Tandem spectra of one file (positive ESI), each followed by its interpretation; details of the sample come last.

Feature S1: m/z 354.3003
strong (>30%): 236.2373 [C16H30N+]
medium (5-30%): 67.0546 [C5H7+] 81.0701 [C6H9+] 83.0493 [C5H7O+] 93.0699 [C7H9+] 95.0856 [C7H11+] 107.0856 [C8H11+] 109.1014 [C8H13+] 121.1014 [C9H13+] 135.1171 [C10H15+] 149.1327 [C11H17+] 237.2408 336.2897 [C21H38NO2+ (H2O lost)]
weak (<5%): 137.1328 [C10H17+]
Assignment: Ion C21H40NO3+, likely [M+H]+ of C21H39NO3; structure open. It comes off at 4.3 min.

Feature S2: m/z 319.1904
strong (>30%): 165.0912 [C10H13O2+]
medium (5-30%): 93.0699 [C7H9+] 125.0964 [C8H13O+] 149.0963 [C10H13O+] 166.0945 177.0913 [C11H13O2+] 189.0914 [C12H13O2+] 194.1181 203.1071 [C13H15O2+] 273.1489 [C17H21O3+ (C2H6O lost)] 283.1693 [C19H23O2+ (2 H2O lost)] 301.1799 [C19H25O3+ (H2O lost)] 302.1832 319.1905 [C19H27O4+ (precursor)]
Assignment: The ion is C19H27O4+. It comes off at 4.3 min.

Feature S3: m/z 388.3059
strong (>30%): 67.0546 [C5H7+] 81.0336 [C5H5O+] 81.0700 [C6H9+] 93.0699 [C7H9+] 95.0856 [C7H11+] 107.0856 [C8H11+] 109.1013 [C8H13+] 121.0650 [C8H9O+] 121.1013 [C9H13+] 131.0858 [C10H11+] 133.1013 [C10H13+] 193.1228 [C12H17O2+] 195.1384 [C12H19O2+] 317.2476 [C21H33O2+ (H9NO3 lost)]
Assignment: Ion C21H42NO5+, likely [M+NH4]+ of C21H38O5; structure open. Class: Fatty Acyls. It comes off at 4.4 min.

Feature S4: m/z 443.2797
strong (>30%): 83.0129 [C4H3O2+] 191.0706 [C11H11O3+] 215.1796 [C16H23+] 317.2479 [C21H33O2+] 443.2791 [C27H39O5+ (precursor)]
medium (5-30%): 81.0700 [C6H9+] 95.0855 [C7H11+] 107.0855 [C8H11+] 119.0857 [C9H11+] 193.0863 [C11H13O3+] 202.0845 216.1827 233.1896 [C16H25O+] 318.2510
Assignment: Tentative composition C27H39O5+. It comes off at 4.3 min.

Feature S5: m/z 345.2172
strong (>30%): 285.1957 [C18H25N2O+ (C2H4O2 lost)] 345.2176 [C20H29N2O3+ (precursor)]
medium (5-30%): 95.0855 [C7H11+] 146.0603 [C9H8NO+] 147.0555 [C8H7N2O+] 206.0691 [C10H10N2O3+•] 219.0766 [C11H11N2O3+] 284.2005 [C19H26NO+ (CH3NO2 lost)] 286.1991
weak (<5%): 81.0700 [C6H9+] 184.0758 [C12H10NO+] 205.0613 [C10H9N2O3+] 207.0770 [C10H11N2O3+] 216.0656 [C12H10NO3+]
Assignment: Ion C20H29N2O3+, likely [M+H]+ of C20H28N2O3; structure open. It comes off at 4.4 min.

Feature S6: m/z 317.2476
strong (>30%): 67.0546 [C5H7+] 71.0858 [C5H11+] 81.0336 [C5H5O+] 81.0700 [C6H9+] 83.0857 [C6H11+] 93.0699 [C7H9+] 95.0492 [C6H7O+] 95.0855 [C7H11+] 99.0805 [C6H11O+] 109.1013 [C8H13+] 165.0911 [C10H13O2+] 193.1228 [C12H17O2+] 203.1433 [C14H19O+] 317.2475 [C21H33O2+ (precursor)]
Assignment: The ion is C21H33O2+. Co-elutes with S3, which gives this ion as a fragment: possibly formed in the source. It comes off at 4.4 min.

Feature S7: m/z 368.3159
strong (>30%): 250.2529 [C17H32N+]
medium (5-30%): 67.0546 [C5H7+] 74.0603 [C3H8NO+] 81.0700 [C6H9+] 93.0700 [C7H9+] 95.0855 [C7H11+] 132.0117 251.2565 310.1836 350.3058 [C22H40NO2+ (H2O lost)] 351.3091 368.3163 [C22H42NO3+ (precursor)]
weak (<5%): 109.1014 [C8H13+] 121.1015 [C9H13+]
Assignment: The ion is C22H42NO3+. It comes off at 4.4 min.

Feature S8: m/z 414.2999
strong (>30%): 76.0395 [C2H6NO2+] 95.0856 [C7H11+] 119.0858 [C9H11+] 133.1013 [C10H13+] 147.1171 [C11H15+] 149.1327 [C11H17+] 158.0813 [C7H12NO3+] 159.1168 [C12H15+] 161.1325 [C12H17+] 201.1643 [C15H21+] 215.1795 [C16H23+] 321.2580 [C24H33+ (C2H7NO3 lost)] 339.2683 [C24H35O+ (C2H5NO2 lost)] 414.2998 [C26H40NO3+ (precursor)]
Assignment: The ion is C26H40NO3+. Class: Steroids and steroid derivatives. May be an in-source fragment. It comes off at 4.3 min.
